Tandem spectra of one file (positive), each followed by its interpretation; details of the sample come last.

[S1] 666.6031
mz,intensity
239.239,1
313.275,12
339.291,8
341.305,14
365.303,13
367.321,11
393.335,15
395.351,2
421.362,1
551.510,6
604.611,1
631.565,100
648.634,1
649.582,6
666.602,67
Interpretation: C41H80NO5+; most likely C41H76O5 as [M+NH4]+. No structure assigned. Likely class: Glycerolipids. tR 508 s.
Annotated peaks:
666.602 precursor
631.565 C41H75O4+ loss of H2O + NH3
393.335 C25H45O3+
367.321 C23H43O3+
365.303 C23H41O3+
341.305 C21H41O3+
339.291 C21H39O3+
313.275 C19H37O3+

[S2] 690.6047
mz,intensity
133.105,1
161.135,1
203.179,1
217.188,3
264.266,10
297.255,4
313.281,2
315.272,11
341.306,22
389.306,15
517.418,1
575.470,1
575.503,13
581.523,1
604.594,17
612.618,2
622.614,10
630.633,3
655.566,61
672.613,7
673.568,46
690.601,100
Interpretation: Composition C43H80NO5+; not identified further. Likely class: Glycerolipids. tR 504 s.
Annotated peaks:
690.601 precursor
655.566 C43H75O4+ loss of H2O + NH3
575.503 C37H67O4+
389.306 C25H41O3+
341.306 C21H41O3+

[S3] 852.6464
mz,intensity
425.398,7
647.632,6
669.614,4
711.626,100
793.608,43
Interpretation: [M+H]+ of PE 44:4, C49H90NO8P (rule-based lipid annotation). tR 509 s.
Annotated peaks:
793.608 C47H86O7P+ loss of C2H5NO
711.626 C47H83O4+
647.632 C43H83O3+
425.398 C27H53O3+

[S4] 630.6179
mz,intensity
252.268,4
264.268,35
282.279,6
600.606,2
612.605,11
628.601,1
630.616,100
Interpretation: Composition C42H80NO2+; not identified further. Likely class: Sphingolipids. tR 503 s.
Annotated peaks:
630.616 precursor
612.605 C42H78NO+ loss of H2O
600.606 C41H78NO+ loss of CH2O
282.279 C18H36NO+
264.268 C18H34N+
252.268 C17H34N+

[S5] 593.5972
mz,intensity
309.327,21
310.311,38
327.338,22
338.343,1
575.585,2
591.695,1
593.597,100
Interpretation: Composition C38H77N2O2+; not identified further. Likely class: Fatty Acyls. tR 487 s.
Annotated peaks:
593.597 precursor
575.585 C38H75N2O+ loss of H2O
327.338 C20H43N2O+
310.311 C20H40NO+
309.327 C20H41N2+

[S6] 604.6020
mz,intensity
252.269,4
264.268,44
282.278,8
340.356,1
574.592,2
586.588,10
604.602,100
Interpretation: Composition C40H78NO2+; not identified further. Likely class: Sphingolipids. tR 502 s.
Annotated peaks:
604.602 precursor
586.588 C40H76NO+ loss of H2O
574.592 C39H76NO+ loss of CH2O
282.278 C18H36NO+
264.268 C18H34N+
252.269 C17H34N+

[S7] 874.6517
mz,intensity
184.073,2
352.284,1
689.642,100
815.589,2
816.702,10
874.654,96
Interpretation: phosphatidylserine; PS 42:1; C48H92NO10P; [M+H]+. tR 483 s.
Annotated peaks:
874.654 precursor
689.642 C45H85O4+

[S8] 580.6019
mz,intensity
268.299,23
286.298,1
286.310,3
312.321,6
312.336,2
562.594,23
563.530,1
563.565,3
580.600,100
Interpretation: C38H78NO2+; most likely C38H77NO2 as [M+H]+. No structure assigned. tR 505 s.
Structure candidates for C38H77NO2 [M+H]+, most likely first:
N-(1-hydroxyoctadecan-2-yl)icosanamide, CCCCCCCCCCCCCCCCCCCC(=O)NC(CO)CCCCCCCCCCCCCCCC: 0.46
N-[(2S,3R)-3-hydroxyoctadecan-2-yl]icosanamide, CCCCCCCCCCCCCCCCCCCC(=O)NC(C)C(O)CCCCCCCCCCCCCCC: 0.09
not listed: 0.45
Annotated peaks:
580.600 precursor
562.594 C38H76NO+ loss of H2O
286.310 C18H40NO+
268.299 C18H38N+

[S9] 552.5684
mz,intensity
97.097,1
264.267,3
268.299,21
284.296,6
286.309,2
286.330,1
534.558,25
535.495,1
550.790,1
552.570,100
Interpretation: C36H74NO2+; most likely C36H73NO2 as [M+H]+. No structure assigned. tR 477 s.
Structure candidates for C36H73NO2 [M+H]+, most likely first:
N-[(2S,3R)-3-hydroxyoctadecan-2-yl]octadecanamide, CCCCCCCCCCCCCCCCCC(=O)NC(C)C(O)CCCCCCCCCCCCCCC: 0.30
N-(12-hydroxyoctadecyl)octadecanamide, CCCCCCCCCCCCCCCCCC(=O)NCCCCCCCCCCCC(O)CCCCCC: 0.04
not listed: 0.66
Annotated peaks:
552.570 precursor
534.558 C36H72NO+ loss of H2O
286.309 C18H40NO+
284.296 C18H38NO+
268.299 C18H38N+

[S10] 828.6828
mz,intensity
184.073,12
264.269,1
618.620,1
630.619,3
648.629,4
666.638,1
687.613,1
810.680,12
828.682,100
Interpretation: Lipid: PC O-40:2 (C48H94NO7P, [M+H]+). tR 488 s.
Annotated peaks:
828.682 precursor
666.638 C42H84NO4+
648.629 C42H82NO3+
630.619 C42H80NO2+
618.620 C41H80NO2+
264.269 C18H34N+
184.073 C5H15NO4P+

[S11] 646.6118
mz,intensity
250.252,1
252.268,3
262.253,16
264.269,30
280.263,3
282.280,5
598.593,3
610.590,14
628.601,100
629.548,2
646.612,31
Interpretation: Lipid: Cer 42:3;O2 (C42H79NO3, [M+H]+). tR 482 s.
Annotated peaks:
646.612 precursor
628.601 C42H78NO2+ loss of H2O
610.590 C42H76NO+ loss of 2 H2O
282.280 C18H36NO+
264.269 C18H34N+
262.253 C18H32N+

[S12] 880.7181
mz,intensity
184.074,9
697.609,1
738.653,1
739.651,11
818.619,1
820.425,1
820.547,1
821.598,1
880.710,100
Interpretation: [M+H]+ of PC O-44:4, C52H98NO7P (rule-based lipid annotation). tR 504 s.
Annotated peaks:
880.710 precursor
738.653 C45H89NO4P+
697.609 C46H81O4+
184.074 C5H15NO4P+

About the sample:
Organism or sample type: Homo sapiens
Sample metadata: genotype: ACADM knockdown (shACADM4); material: cultured cells; strain: GSC 8-11
Project: Metabolomics Workbench ST000819 - GNPS - Looking for changes in lipid levels with knock out of ACADM (shACADM) (part II)
MassIVE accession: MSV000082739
